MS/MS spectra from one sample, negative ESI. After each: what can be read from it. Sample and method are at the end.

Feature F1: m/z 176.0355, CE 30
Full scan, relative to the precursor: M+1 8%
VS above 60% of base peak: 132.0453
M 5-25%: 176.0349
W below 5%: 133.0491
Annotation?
C9H6NO3-; most likely C9H7NO3 as [M-H]-. No structure assigned. Confidence 0.93. Observed at 4.9 min.
Fragment ions: 176.0349 precursor | 132.0453 C8H6NO-

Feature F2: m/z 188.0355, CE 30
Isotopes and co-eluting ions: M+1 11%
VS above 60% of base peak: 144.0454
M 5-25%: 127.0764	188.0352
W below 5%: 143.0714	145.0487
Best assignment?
C10H6NO3-; most likely C10H7NO3 as [M-H]-. No structure assigned. Confidence 0.99. Observed at 4.9 min.
Fragment ions: 188.0352 precursor | 144.0454 C9H6NO-
Possible structures for C10H7NO3 [M-H]- (probability): 0.36 Kynurenic acid, O=C(O)c1cc(=O)c2ccccc2[nH]1 | 0.04 4-oxo-1H-quinoline-3-carboxylic acid, O=C(O)c1cnc2ccccc2c1O | 0.60 other

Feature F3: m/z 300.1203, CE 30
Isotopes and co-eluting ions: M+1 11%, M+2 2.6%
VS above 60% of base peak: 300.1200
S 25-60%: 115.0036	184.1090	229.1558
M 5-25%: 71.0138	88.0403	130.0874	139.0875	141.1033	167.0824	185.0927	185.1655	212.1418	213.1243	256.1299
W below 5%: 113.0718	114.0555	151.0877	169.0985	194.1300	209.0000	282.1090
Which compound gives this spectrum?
C12H18N3O6-; most likely C12H19N3O6 as [M-H]-. No structure assigned. Confidence 1.00. Observed at 4.9 min.
Fragment ions: 300.1200 precursor | 282.1090 C12H16N3O5- | 256.1299 C11H18N3O4- | 213.1243 C10H17N2O3- | 194.1300 C10H16N3O- | 185.0927 C8H13N2O3- | 184.1090 C8H14N3O2- | 169.0985 C8H13N2O2- | 167.0824 C8H11N2O2- | 151.0877 C8H11N2O- | 141.1033 C7H13N2O- | 139.0875 C7H11N2O- | 130.0874 C6H12NO2- | 115.0036 C4H3O4- | 114.0555 C5H8NO2- | 113.0718 C5H9N2O- | 88.0403 C3H6NO2- | 71.0138 C3H3O2-

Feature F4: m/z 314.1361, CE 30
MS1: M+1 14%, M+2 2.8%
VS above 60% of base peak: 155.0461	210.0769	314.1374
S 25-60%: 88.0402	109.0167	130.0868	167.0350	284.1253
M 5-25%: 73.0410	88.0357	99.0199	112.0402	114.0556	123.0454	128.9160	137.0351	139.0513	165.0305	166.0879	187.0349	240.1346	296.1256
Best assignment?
C13H20N3O6-; most likely C13H21N3O6 as [M-H]-. No structure assigned. Confidence 0.84. Observed at 4.9 min.
Fragment ions: 314.1374 precursor | 296.1256 C13H18N3O5- | 284.1253 C12H18N3O5- | 240.1346 C11H18N3O3- | 210.0769 C10H12NO4- | 167.0350 C8H7O4- | 166.0879 C9H12NO2- | 165.0305 C7H5N2O3- | 155.0461 C6H7N2O3- | 139.0513 C6H7N2O2- | 137.0351 C6H5N2O2- | 130.0868 C6H12NO2- | 123.0454 C7H7O2- | 114.0556 C5H8NO2- | 112.0402 C5H6NO2- | 109.0167 C5H3NO2-• | 99.0199 C3H3N2O2- | 88.0402 C3H6NO2- | 73.0410 C2H5N2O-

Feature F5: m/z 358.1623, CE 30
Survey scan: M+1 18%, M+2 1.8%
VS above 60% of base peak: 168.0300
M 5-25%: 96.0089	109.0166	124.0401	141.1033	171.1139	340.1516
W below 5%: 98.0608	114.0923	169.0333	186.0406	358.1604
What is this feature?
Ion formula probably C15H24N3O7-. Confidence 0.79. Observed at 5.0 min.
Fragment ions: 358.1604 precursor | 340.1516 C15H22N3O6- | 171.1139 C8H15N2O2- | 168.0300 C7H6NO4- | 141.1033 C7H13N2O- | 124.0401 C6H6NO2- | 96.0089 C4H2NO2-

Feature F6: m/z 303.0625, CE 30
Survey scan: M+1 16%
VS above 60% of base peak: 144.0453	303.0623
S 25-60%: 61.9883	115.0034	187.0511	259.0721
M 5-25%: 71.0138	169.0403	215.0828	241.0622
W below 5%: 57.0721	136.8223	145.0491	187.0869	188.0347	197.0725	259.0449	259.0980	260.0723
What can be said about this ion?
Composition C14H11N2O6-; not identified further. Likely class: Carboxylic acids and derivatives. Confidence 1.00. Observed at 5.0 min.
Fragment ions: 303.0623 precursor | 259.0721 C13H11N2O4- | 241.0622 C13H9N2O3- | 215.0828 C12H11N2O2- | 197.0725 C12H9N2O- | 188.0347 C10H6NO3- | 187.0869 C11H11N2O- | 187.0511 C10H7N2O2- | 144.0453 C9H6NO- | 115.0034 C4H3O4- | 71.0138 C3H3O2-

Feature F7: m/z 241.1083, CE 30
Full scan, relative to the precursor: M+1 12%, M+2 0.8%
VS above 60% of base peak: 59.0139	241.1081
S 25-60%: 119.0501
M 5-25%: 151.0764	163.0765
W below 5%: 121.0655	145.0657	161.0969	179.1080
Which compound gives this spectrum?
Composition C12H17O5-; not identified further. Confidence 0.99. Observed at 5.0 min.
Fragment ions: 241.1081 precursor | 163.0765 C10H11O2- | 151.0764 C9H11O2- | 119.0501 C8H7O- | 59.0139 C2H3O2-

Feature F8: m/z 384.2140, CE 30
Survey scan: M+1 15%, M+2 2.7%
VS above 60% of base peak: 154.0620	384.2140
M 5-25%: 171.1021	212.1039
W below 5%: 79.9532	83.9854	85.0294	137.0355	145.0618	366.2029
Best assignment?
C18H30N3O6-; most likely C18H31N3O6 as [M-H]-. No structure assigned. Likely class: Carboxylic acids and derivatives. Confidence 0.97. Observed at 5.0 min.
Fragment ions: 384.2140 precursor | 366.2029 C18H28N3O5- | 212.1039 C9H14N3O3- | 171.1021 C9H15O3- | 154.0620 C6H8N3O2- | 137.0355 C6H5N2O2- | 85.0294 C4H5O2-

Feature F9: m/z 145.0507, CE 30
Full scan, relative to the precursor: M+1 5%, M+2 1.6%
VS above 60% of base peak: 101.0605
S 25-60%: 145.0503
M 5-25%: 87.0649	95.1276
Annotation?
Composition C6H9O4-; not identified further. Confidence 0.99. Observed at 5.0 min.
Fragment ions: 145.0503 precursor | 101.0605 C5H9O2-

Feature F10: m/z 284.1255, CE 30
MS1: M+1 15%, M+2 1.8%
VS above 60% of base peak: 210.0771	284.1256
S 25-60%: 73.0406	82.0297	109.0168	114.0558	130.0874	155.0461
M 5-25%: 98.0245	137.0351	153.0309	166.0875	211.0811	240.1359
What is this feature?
Ion formula probably C12H18N3O5-. Confidence 0.51. Observed at 5.0 min.
Fragment ions: 284.1256 precursor | 240.1359 C11H18N3O3- | 210.0771 C10H12NO4- | 166.0875 C9H12NO2- | 155.0461 C6H7N2O3- | 153.0309 C6H5N2O3- | 137.0351 C6H5N2O2- | 130.0874 C6H12NO2- | 114.0558 C5H8NO2- | 109.0168 C5H3NO2-• | 98.0245 C4H4NO2- | 82.0297 C4H4NO- | 73.0406 C2H5N2O-

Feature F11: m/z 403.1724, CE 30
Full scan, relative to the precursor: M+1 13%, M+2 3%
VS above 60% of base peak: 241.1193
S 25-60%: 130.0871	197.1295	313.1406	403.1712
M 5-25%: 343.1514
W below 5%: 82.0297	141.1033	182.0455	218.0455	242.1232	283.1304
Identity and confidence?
C17H27N2O9-; most likely C17H28N2O9 as [M-H]-. No structure assigned. Likely class: Carboxylic acids and derivatives. Confidence 0.99. Observed at 5.0 min.
Fragment ions: 403.1712 precursor | 343.1514 C15H23N2O7- | 313.1406 C14H21N2O6- | 241.1193 C11H17N2O4- | 197.1295 C10H17N2O2- | 130.0871 C6H12NO2-
Possible structures for C17H28N2O9 [M-H]- (probability): 0.05 CC(C)CC(NC(=O)C1CCC(=O)N1CC1(O)OC(CO)C(O)C1O)C(=O)O (in silico) | 0.05 CCC(C)C(NC(=O)C1CCC(=O)N1CC1(O)OC(CO)C(O)C1O)C(=O)O (in silico) | 0.90 other

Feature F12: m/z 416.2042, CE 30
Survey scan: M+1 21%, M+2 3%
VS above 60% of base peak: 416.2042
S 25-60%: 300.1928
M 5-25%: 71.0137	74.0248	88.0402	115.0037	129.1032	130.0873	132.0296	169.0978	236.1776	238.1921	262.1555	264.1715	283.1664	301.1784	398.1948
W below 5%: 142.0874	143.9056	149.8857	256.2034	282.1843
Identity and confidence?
Ion formula probably C18H30N3O8-. Confidence 0.51. Observed at 5.1 min.
Fragment ions: 416.2042 precursor | 301.1784 C17H23N3O2-• | 300.1928 C14H26N3O4- | 283.1664 C14H23N2O4- | 282.1843 C16H26O4-• | 264.1715 C14H22N3O2- | 262.1555 C14H20N3O2- | 256.2034 C13H26N3O2- | 238.1921 C13H24N3O- | 236.1776 C13H22N3O- | 169.0978 C8H13N2O2- | 142.0874 C7H12NO2- | 132.0296 C4H6NO4- | 130.0873 C6H12NO2- | 129.1032 C6H13N2O- | 115.0037 C4H3O4- | 88.0402 C3H6NO2- | 74.0248 C2H4NO2- | 71.0137 C3H3O2-

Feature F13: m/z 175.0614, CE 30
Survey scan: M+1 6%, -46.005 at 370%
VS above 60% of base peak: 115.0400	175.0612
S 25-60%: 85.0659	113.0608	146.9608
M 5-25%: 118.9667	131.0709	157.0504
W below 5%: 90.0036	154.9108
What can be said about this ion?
[M-H]- of 2-Isopropylmalic acid (C7H12O5); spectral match. CC(C)C(O)(CC(=O)O)C(=O)O. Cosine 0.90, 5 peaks. Observed at 5.1 min.
Fragment ions: 175.0612 precursor | 157.0504 C7H9O4- | 131.0709 C6H11O3- | 115.0400 C5H7O3- | 113.0608 C6H9O2- | 85.0659 C5H9O-

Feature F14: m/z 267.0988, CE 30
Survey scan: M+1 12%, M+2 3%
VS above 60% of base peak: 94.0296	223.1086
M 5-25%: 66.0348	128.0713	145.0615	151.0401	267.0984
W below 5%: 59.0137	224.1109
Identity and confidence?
C12H15N2O5-; most likely C12H16N2O5 as [M-H]-. No structure assigned. Likely class: Carboxylic acids and derivatives. Confidence 0.97. Observed at 5.1 min.
Fragment ions: 267.0984 precursor | 223.1086 C11H15N2O3- | 151.0401 C8H7O3- | 145.0615 C5H9N2O3- | 128.0713 C6H10NO2- | 94.0296 C5H4NO- | 66.0348 C4H4N-
Possible structures for C12H16N2O5 [M-H]- (probability): 0.18 NC(CCCCn1cc(C(=O)O)ccc1=O)C(=O)O | 0.15 NC(CCCCn1c(C=O)ccc1C(=O)O)C(=O)O (in silico) | 0.67 other

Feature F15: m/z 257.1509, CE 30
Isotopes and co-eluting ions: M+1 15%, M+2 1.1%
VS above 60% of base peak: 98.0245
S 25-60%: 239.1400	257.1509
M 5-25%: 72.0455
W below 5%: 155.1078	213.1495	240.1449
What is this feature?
Composition C12H21N2O4-; not identified further. Confidence 0.99. Observed at 5.1 min.
Fragment ions: 257.1509 precursor | 239.1400 C12H19N2O3- | 98.0245 C4H4NO2- | 72.0455 C3H6NO-

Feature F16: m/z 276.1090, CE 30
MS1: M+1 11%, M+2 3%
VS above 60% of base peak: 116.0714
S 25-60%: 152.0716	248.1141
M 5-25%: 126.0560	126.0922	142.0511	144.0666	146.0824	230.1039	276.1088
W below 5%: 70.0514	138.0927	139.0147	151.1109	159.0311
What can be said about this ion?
Ion formula probably C11H18NO7-. Likely class: Carboxylic acids and derivatives. Confidence 0.81. Observed at 5.1 min.
Fragment ions: 276.1088 precursor | 248.1141 C10H18NO6- | 230.1039 C10H16NO5- | 152.0716 C8H10NO2- | 146.0824 C6H12NO3- | 144.0666 C6H10NO3- | 142.0511 C6H8NO3- | 126.0922 C7H12NO- | 126.0560 C6H8NO2- | 116.0714 C5H10NO2-

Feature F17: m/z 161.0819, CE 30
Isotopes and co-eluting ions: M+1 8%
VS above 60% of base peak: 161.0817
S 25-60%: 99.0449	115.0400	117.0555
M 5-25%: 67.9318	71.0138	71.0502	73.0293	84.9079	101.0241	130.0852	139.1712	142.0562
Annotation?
Composition C7H13O4-; not identified further. Confidence 1.00. Observed at 5.1 min.
Fragment ions: 161.0817 precursor | 117.0555 C5H9O3- | 115.0400 C5H7O3- | 101.0241 C4H5O3- | 99.0449 C5H7O2- | 73.0293 C3H5O2- | 71.0502 C4H7O- | 71.0138 C3H3O2-

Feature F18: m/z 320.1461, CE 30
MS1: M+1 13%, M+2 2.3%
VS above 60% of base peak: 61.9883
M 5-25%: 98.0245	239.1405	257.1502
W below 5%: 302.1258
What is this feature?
Ion formula probably C12H22N3O7-. Confidence 0.73. Observed at 5.1 min.
Fragment ions: 98.0245 C4H4NO2-

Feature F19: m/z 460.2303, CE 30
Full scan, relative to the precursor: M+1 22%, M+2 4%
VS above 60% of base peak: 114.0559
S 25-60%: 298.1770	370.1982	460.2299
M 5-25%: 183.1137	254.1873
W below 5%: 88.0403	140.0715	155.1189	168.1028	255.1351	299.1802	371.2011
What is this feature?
C20H34N3O9-; most likely C20H35N3O9 as [M-H]-. No structure assigned. Confidence 0.99. Observed at 5.2 min.
Fragment ions: 460.2299 precursor | 370.1982 C17H28N3O6- | 298.1770 C14H24N3O4- | 254.1873 C13H24N3O2- | 183.1137 C9H15N2O2- | 114.0559 C5H8NO2-
Possible structures for C20H35N3O9 [M-H]- (probability): 0.04 CC(C)CC(NCC(=O)C(O)C(O)C(O)CO)C(=O)NC(C)C(=O)N1CCCC1C(=O)O (in silico) | 0.04 CCC(C)C(NCC(=O)C(O)C(O)C(O)CO)C(=O)NC(C)C(=O)N1CCCC1C(=O)O (in silico) | 0.04 CCC(C)C(NC(=O)C(C)NCC(=O)C(O)C(O)C(O)CO)C(=O)N1CCCC1C(=O)O (in silico) | 0.03 CC(C)CC(NC(=O)C(C)NCC(=O)C(O)C(O)C(O)CO)C(=O)N1CCCC1C(=O)O (in silico) | 0.85 other

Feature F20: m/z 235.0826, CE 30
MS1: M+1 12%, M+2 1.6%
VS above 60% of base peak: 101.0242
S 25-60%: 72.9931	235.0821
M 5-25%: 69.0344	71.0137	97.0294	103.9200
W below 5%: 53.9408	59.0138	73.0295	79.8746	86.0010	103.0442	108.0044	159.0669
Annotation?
C9H15O7-; most likely C9H16O7 as [M-H]-. No structure assigned. Confidence 0.84. Observed at 5.2 min.
Fragment ions: 235.0821 precursor | 159.0669 C7H11O4- | 101.0242 C4H5O3- | 97.0294 C5H5O2- | 73.0295 C3H5O2- | 72.9931 C2HO3- | 71.0137 C3H3O2- | 69.0344 C4H5O-

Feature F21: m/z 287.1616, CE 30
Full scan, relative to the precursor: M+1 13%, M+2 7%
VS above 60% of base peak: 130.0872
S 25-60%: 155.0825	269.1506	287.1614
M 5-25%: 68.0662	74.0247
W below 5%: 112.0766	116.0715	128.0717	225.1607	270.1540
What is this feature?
C13H23N2O5-; most likely C13H24N2O5 as [M-H]-. No structure assigned. Likely class: Carboxylic acids and derivatives. Confidence 0.99. Observed at 5.2 min.
Fragment ions: 287.1614 precursor | 269.1506 C13H21N2O4- | 155.0825 C7H11N2O2- | 130.0872 C6H12NO2- | 116.0715 C5H10NO2- | 74.0247 C2H4NO2-

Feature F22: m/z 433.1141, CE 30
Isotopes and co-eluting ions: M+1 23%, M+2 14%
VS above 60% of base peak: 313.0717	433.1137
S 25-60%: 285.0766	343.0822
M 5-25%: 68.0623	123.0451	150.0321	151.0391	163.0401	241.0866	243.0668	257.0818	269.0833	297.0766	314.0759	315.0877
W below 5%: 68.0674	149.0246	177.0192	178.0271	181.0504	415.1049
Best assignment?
C21H21O10-; most likely C21H22O10 as [M-H]-. No structure assigned. Confidence 0.99. Observed at 5.2 min.
Fragment ions: 433.1137 precursor | 343.0822 C18H15O7- | 315.0877 C17H15O6- | 313.0717 C17H13O6- | 297.0766 C17H13O5- | 285.0766 C16H13O5- | 257.0818 C15H13O4- | 243.0668 C14H11O4- | 241.0866 C15H13O3- | 181.0504 C9H9O4- | 177.0192 C9H5O4- | 163.0401 C9H7O3- | 151.0391 C8H7O3- | 149.0246 C8H5O3- | 123.0451 C7H7O2-

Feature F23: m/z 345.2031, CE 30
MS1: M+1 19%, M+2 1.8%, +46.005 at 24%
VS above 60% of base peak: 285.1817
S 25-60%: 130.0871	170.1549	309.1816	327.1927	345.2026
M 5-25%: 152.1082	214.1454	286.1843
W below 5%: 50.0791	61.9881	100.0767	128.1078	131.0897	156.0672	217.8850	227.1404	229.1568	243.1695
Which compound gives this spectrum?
Composition C16H29N2O6-; not identified further. Likely class: Carboxylic acids and derivatives. Confidence 0.96. Observed at 5.2 min.
Fragment ions: 345.2026 precursor | 327.1927 C16H27N2O5- | 309.1816 C16H25N2O4- | 285.1817 C14H25N2O4- | 214.1454 C11H20NO3- | 170.1549 C10H20NO- | 152.1082 C9H14NO- | 130.0871 C6H12NO2- | 100.0767 C5H10NO-

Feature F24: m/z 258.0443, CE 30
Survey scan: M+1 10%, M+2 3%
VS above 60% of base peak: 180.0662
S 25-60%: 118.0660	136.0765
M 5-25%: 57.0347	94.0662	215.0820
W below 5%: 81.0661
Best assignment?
C10H12NO5S-; most likely C10H13NO5S as [M-H]-. No structure assigned. Confidence 0.92. Observed at 5.2 min.
Fragment ions: 180.0662 C9H10NO3- | 136.0765 C8H10NO- | 118.0660 C8H8N- | 94.0662 C6H8N- | 57.0347 C3H5O-

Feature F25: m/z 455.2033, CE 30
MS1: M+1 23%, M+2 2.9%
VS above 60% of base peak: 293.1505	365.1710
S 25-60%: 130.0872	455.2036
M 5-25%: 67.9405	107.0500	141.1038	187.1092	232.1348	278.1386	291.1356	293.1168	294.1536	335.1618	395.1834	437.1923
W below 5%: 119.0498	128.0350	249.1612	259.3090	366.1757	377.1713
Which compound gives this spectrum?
Composition C21H31N2O9-; not identified further. Likely class: Carboxylic acids and derivatives. Confidence 1.00. Observed at 5.2 min.
Fragment ions: 455.2036 precursor | 437.1923 C21H29N2O8- | 395.1834 C19H27N2O7- | 377.1713 C19H25N2O6- | 365.1710 C18H25N2O6- | 335.1618 C17H23N2O5- | 293.1505 C15H21N2O4- | 291.1356 C15H19N2O4- | 278.1386 C15H20NO4- | 232.1348 C14H18NO2- | 187.1092 C8H15N2O3- | 141.1038 C7H13N2O- | 130.0872 C6H12NO2- | 128.0350 C5H6NO3- | 107.0500 C7H7O-

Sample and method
Acquired on: Thermo Scientific Q Exactive Plus
MassIVE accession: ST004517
